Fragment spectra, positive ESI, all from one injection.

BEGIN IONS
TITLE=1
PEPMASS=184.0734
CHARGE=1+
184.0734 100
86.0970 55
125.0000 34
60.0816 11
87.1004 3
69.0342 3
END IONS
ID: Phosphocholine, C5H15NO4P, [M]+, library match (level 2). SMILES C[N+](C)(C)CCOP(=O)(O)O. Compound class: Organonitrogen compounds. Eluted at 16 s.
Annotated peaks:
  m/z 60.0816 C3H10N+ protonated trimethylamine
  m/z 86.0970 C5H12N+ loss of H3PO4
  m/z 125.0000 C2H6O4P+ loss of C3H9N
  m/z 184.0734 C5H15NO4P+ (precursor)

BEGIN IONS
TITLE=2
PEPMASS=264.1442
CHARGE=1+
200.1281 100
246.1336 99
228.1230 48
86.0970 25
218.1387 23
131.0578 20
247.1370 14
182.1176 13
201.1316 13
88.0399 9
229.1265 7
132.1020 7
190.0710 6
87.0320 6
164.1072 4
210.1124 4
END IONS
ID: Likely formula C11H21NO6 ([M+H]+, ion C11H22NO6+). Likely class: Carboxylic acids and derivatives. Estimated probability 0.99. Eluted at 23 s.
Annotated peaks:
  m/z 86.0970 C5H12N+ loss of C6H10O6
  m/z 88.0399 C3H6NO2+ loss of C8H16O4
  m/z 132.1020 C6H14NO2+ loss of C5H8O4
  m/z 164.1072 C10H14NO+ loss of CH8O5
  m/z 182.1176 C10H16NO2+ loss of CH6O4
  m/z 190.0710 C7H12NO5+ loss of C4H10O
  m/z 200.1281 C10H18NO3+ loss of CH2O2 + H2O
  m/z 210.1124 C11H16NO3+ loss of 3 H2O
  m/z 218.1387 C10H20NO4+ loss of CH2O2
  m/z 228.1230 C11H18NO4+ loss of 2 H2O
  m/z 246.1336 C11H20NO5+ loss of H2O
Candidates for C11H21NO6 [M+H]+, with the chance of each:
  CC(C)CC(NCC(=O)C(O)C(O)CO)C(=O)O, p=0.19
  CC(C)CC(NCC1(O)OCC(O)C1O)C(=O)O (in silico), p=0.06
  none of these, p=0.75

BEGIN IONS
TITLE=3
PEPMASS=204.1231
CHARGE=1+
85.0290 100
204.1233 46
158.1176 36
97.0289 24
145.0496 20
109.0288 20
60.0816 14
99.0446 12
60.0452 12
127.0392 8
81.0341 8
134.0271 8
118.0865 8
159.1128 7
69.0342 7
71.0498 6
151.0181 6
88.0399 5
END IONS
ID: The ion is C9H18NO4+. Estimated probability 1.00. Eluted at 20 s.
Annotated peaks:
  m/z 60.0452 C2H6NO+ loss of C7H12O3
  m/z 60.0816 C3H10N+ loss of C6H8O4
  m/z 69.0342 C4H5O+ loss of C5H13NO3
  m/z 71.0498 C4H7O+ loss of C5H11NO3
  m/z 81.0341 C5H5O+ loss of C4H13NO3
  m/z 85.0290 C4H5O2+ loss of C5H13NO2
  m/z 88.0399 C3H6NO2+ loss of C6H12O2
  m/z 97.0289 C5H5O2+ loss of C4H13NO2
  m/z 99.0446 C5H7O2+ loss of C4H11NO2
  m/z 109.0288 C6H5O2+ loss of C3H13NO2
  m/z 118.0865 C5H12NO2+ loss of C4H6O2
  m/z 127.0392 C6H7O3+ loss of C3H11NO
  m/z 145.0496 C6H9O4+ loss of C3H9N
  m/z 158.1176 C8H16NO2+ loss of CH2O2
  m/z 204.1233 C9H18NO4+ (precursor)

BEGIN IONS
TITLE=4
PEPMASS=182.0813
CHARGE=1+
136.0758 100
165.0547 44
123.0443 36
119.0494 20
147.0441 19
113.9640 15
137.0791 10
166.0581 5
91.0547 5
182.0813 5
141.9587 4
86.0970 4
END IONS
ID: Neutral formula C9H11NO3 ([M+H]+); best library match Tyrosine, SMILES NC(Cc1ccc(O)cc1)C(=O)O. Class: Organic acids and derivatives / Carboxylic acids and derivatives. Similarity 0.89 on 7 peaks. Eluted at 21 s.
Annotated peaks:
  m/z 91.0547 C7H7+ loss of C2H5NO3
  m/z 119.0494 C8H7O+ loss of CH5NO2
  m/z 123.0443 C7H7O2+ loss of C2H5NO
  m/z 136.0758 C8H10NO+ loss of CH2O2
  m/z 147.0441 C9H7O2+ loss of H2O + NH3
  m/z 165.0547 C9H9O3+ loss of NH3
  m/z 182.0813 C9H12NO3+ (precursor)

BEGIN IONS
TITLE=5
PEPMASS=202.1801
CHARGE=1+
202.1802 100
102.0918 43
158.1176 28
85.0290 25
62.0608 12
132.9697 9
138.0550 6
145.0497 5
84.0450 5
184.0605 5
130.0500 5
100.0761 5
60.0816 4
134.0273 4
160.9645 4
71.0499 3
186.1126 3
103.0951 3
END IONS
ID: The ion is C11H24NO2+. Estimated probability 0.93. Eluted at 20 s.
Annotated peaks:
  m/z 60.0816 C3H10N+ loss of C8H14O2
  m/z 62.0608 C2H8NO+ loss of C9H16O
  m/z 71.0499 C4H7O+ loss of C7H17NO
  m/z 84.0450 C4H6NO+ loss of C7H18O
  m/z 85.0290 C4H5O2+ loss of C7H19N
  m/z 100.0761 C5H10NO+ loss of C6H14O
  m/z 102.0918 C5H12NO+ loss of C6H12O
  m/z 158.1176 C8H16NO2+ loss of C3H8
  m/z 202.1802 C11H24NO2+ (precursor)

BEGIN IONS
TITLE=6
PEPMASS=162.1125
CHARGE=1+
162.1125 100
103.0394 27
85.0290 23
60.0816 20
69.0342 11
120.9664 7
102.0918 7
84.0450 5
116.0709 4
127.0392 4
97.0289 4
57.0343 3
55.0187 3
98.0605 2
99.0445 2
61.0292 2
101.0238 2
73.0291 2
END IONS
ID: The ion is C7H16NO3+. Estimated probability 1.00. Eluted at 14 s.
Annotated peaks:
  m/z 55.0187 C3H3O+ loss of C4H13NO2
  m/z 57.0343 C3H5O+ loss of C4H11NO2
  m/z 60.0816 C3H10N+ loss of C4H6O3
  m/z 61.0292 C2H5O2+ loss of C5H11NO
  m/z 69.0342 C4H5O+ loss of C3H11NO2
  m/z 73.0291 C3H5O2+ loss of C4H11NO
  m/z 84.0450 C4H6NO+ loss of C3H10O2
  m/z 85.0290 C4H5O2+ loss of C3H11NO
  m/z 98.0605 C5H8NO+ loss of C2H8O2
  m/z 99.0445 C5H7O2+ loss of C2H9NO
  m/z 102.0918 C5H12NO+ loss of C2H4O2
  m/z 103.0394 C4H7O3+ loss of C3H9N
  m/z 116.0709 C5H10NO2+ loss of C2H6O
  m/z 162.1125 C7H16NO3+ (precursor)

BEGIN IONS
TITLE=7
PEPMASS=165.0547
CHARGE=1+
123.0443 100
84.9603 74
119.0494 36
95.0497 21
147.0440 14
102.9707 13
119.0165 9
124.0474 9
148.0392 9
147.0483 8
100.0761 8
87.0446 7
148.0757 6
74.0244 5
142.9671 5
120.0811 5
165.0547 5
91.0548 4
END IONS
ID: The ion is C9H9O3+. Estimated probability 1.00. Eluted at 21 s.
Annotated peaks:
  m/z 91.0548 C7H7+ loss of C2H2O3
  m/z 95.0497 C6H7O+ loss of C3H2O2
  m/z 119.0494 C8H7O+ loss of CH2O2
  m/z 123.0443 C7H7O2+ loss of C2H2O
  m/z 147.0440 C9H7O2+ loss of H2O
  m/z 165.0547 C9H9O3+ (precursor)

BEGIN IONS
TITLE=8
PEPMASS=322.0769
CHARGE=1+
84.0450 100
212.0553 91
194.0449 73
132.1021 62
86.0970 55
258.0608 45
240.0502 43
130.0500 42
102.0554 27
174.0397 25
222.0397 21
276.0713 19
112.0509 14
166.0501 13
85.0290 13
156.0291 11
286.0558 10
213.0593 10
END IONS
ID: Likely formula C11H15NO10 ([M+H]+, ion C11H16NO10+). Likely class: Carboxylic acids and derivatives. Estimated probability 0.96. Eluted at 22 s.
Annotated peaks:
  m/z 84.0450 C4H6NO+
  m/z 85.0290 C4H5O2+
  m/z 86.0970 C5H12N+
  m/z 102.0554 C4H8NO2+
  m/z 130.0500 C5H8NO3+ loss of C6H8O7
  m/z 156.0291 C6H6NO4+ loss of C5H10O6
  m/z 166.0501 C8H8NO3+ loss of C3H8O7
  m/z 174.0397 C6H8NO5+ loss of C5H8O5
  m/z 194.0449 C9H8NO4+ loss of C2H8O6
  m/z 212.0553 C9H10NO5+ loss of C2H6O5
  m/z 222.0397 C10H8NO5+ loss of CH8O5
  m/z 240.0502 C10H10NO6+ loss of CH6O4
  m/z 258.0608 C10H12NO7+ loss of CH2O2 + H2O
  m/z 276.0713 C10H14NO8+ loss of CH2O2
  m/z 286.0558 C11H12NO8+ loss of 2 H2O
Candidates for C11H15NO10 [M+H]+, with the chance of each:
  O=C(O)CCC(NC(=O)CC(O)(CC(=O)O)C(=O)O)C(=O)O, p=0.30
  O=C(O)CCC(NC(=O)C(O)(CC(=O)O)CC(=O)O)C(=O)O, p=0.23
  NC(CCC(=O)O)C(=O)OC(CC(=O)O)(CC(=O)O)C(=O)O, p=0.05
  none of these, p=0.42

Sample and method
Organism listed for the study: Homo sapiens
Mass spectrometer: Q Exactive
Study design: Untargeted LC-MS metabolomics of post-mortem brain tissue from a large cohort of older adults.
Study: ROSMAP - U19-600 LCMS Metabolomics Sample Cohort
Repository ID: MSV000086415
